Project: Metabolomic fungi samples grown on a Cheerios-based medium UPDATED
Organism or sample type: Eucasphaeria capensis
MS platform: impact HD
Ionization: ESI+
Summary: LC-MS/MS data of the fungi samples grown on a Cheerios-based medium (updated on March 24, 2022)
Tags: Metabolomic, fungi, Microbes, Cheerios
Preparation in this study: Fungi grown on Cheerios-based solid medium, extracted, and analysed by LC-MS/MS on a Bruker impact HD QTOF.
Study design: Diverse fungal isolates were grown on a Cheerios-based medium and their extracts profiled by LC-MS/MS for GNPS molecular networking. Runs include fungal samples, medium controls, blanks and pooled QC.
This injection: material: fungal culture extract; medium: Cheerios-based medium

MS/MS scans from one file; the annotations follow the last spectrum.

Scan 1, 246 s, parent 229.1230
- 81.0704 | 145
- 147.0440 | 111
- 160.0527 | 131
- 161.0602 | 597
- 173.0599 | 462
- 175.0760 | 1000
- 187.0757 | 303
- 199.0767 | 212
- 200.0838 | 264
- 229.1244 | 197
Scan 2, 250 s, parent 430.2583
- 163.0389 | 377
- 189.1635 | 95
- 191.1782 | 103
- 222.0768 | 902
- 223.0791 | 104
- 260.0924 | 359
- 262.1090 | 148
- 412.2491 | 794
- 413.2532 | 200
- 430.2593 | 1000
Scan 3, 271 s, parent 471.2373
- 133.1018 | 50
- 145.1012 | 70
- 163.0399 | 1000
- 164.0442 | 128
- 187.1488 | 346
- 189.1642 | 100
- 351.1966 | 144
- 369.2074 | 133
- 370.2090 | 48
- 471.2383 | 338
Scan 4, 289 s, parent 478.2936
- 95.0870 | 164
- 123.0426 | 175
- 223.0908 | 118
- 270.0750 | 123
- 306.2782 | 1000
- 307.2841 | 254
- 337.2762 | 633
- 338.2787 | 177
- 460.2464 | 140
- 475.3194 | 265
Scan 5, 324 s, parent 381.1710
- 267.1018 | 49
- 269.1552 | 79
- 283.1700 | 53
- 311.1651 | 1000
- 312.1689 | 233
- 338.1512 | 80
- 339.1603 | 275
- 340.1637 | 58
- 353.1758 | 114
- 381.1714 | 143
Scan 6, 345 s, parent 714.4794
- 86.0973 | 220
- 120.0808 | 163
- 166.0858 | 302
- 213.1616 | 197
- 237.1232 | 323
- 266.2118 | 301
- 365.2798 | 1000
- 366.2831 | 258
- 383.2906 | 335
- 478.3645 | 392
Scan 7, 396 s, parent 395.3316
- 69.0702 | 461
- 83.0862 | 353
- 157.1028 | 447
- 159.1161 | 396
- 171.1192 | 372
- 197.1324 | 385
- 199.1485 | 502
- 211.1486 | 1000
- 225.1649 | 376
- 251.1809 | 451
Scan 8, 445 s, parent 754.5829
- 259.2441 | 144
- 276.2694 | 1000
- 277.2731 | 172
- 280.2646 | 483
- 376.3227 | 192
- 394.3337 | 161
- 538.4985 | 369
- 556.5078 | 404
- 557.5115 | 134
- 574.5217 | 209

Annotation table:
1 (229.1230): The ion is C15H17O2+. (p = 0.99).
Annotated peaks: 81.0704 = C6H9+; 147.0440 = C9H7O2+; 160.0527 = C10H8O2+•; 161.0602 = C10H9O2+; 173.0599 = C11H9O2+; 175.0760 = C11H11O2+; 187.0757 = C12H11O2+; 199.0767 = C13H11O2+; 200.0838 = C13H12O2+•; 229.1244 = C15H17O2+ (precursor)
2 (430.2583): Tentative: Stachybotramide (C25H35NO5, [M+H]+), CC1CCC2C(C)(C)C(O)CCC2(C)C12Cc1c(O)cc3c(c1O2)CN(CCO)C3=O, or a close isomer. Belongs to Organoheterocyclic compounds / Isoindoles and derivatives.
Annotated peaks: 189.1635 = C14H21+; 222.0768 = C11H12NO4+; 260.0924 = C14H14NO4+; 262.1090 = C14H16NO4+; 412.2491 = C25H34NO4+; 430.2593 = C25H36NO5+ (precursor)
3 (471.2373): The ion is C27H35O7+. Likely class: Benzofurans. (p = 0.99).
Annotated peaks: 133.1018 = C10H13+; 145.1012 = C11H13+; 163.0399 = C9H7O3+; 187.1488 = C14H19+; 189.1642 = C14H21+; 351.1966 = C23H27O3+; 369.2074 = C23H29O4+; 471.2383 = C27H35O7+ (precursor)
4 (478.2936): lysophosphatidylethanolamine; LPE 18:2; C23H44NO7P; [M+H]+.
Annotated peaks: 95.0870 = C7H11+; 270.0750 = C8H17NO7P+; 306.2782 = C20H36NO+; 337.2762 = C21H37O3+
5 (381.1710): Likely formula C23H24O5 ([M+H]+, ion C23H25O5+).
Annotated peaks: 267.1018 = C17H15O3+; 269.1552 = C18H21O2+; 283.1700 = C19H23O2+; 311.1651 = C20H23O3+; 339.1603 = C21H23O4+; 353.1758 = C22H25O4+; 381.1714 = C23H25O5+ (precursor)
Possible structures for C23H24O5 [M+H]+ (probability): rotiorin, CCC(C)C=C(C)C=CC1=CC2=CC3=C(C(C)=O)C(=O)OC3(C)C(=O)C2=CO1 0.35; CCC(C)C=C(C)C=CC1=CC2=CC(=O)C3(C)OC(=O)C(C(C)=O)=C3C2=CO1 0.20; none of these 0.45
6 (714.4794): Likely formula C39H63N5O7 ([M+H]+, ion C39H64N5O7+).
Annotated peaks: 86.0973 = C5H12N+; 120.0808 = C8H10N+; 213.1616 = C11H21N2O2+; 237.1232 = C12H17N2O3+; 266.2118 = C16H28NO2+
7 (395.3316): The ion is C28H43O+. Likely class: Steroids and steroid derivatives.
Annotated peaks: 69.0702 = C5H9+; 83.0862 = C6H11+; 157.1028 = C12H13+; 197.1324 = C15H17+; 199.1485 = C15H19+; 211.1486 = C16H19+; 225.1649 = C17H21+; 251.1809 = C19H23+
Possible structures (probability): Cerevisterol, CC(C)C(C)C=CC(C)C1CCC2C3=CC(O)C4(O)CC(O)CCC4(C)C3CCC21C as [M+H-2H2O]+ 0.16; ergosta-5,7,22,24(28)-tetraen-3beta-ol, C=C(C=CC(C)C1CCC2C3=CC=C4CC(O)CCC4(C)C3CCC21C)C(C)C as [M+H]+ 0.14; 2beta,3beta,12alpha-trihydroxyergosta-7,22-diene, CC(C)C(C)C=CC(C)C1CCC2C3=CCC4CC(O)C(O)CC4(C)C3CC(O)C21C as [M+H-2H2O]+ 0.06; none of these 0.64
8 (754.5829): Likely formula C43H79NO9 ([M+H]+, ion C43H80NO9+). (p = 0.97).
Annotated peaks: 259.2441 = C19H31+; 276.2694 = C19H34N+; 280.2646 = C18H34NO+; 376.3227 = C24H42NO2+; 394.3337 = C24H44NO3+; 574.5217 = C37H68NO3+
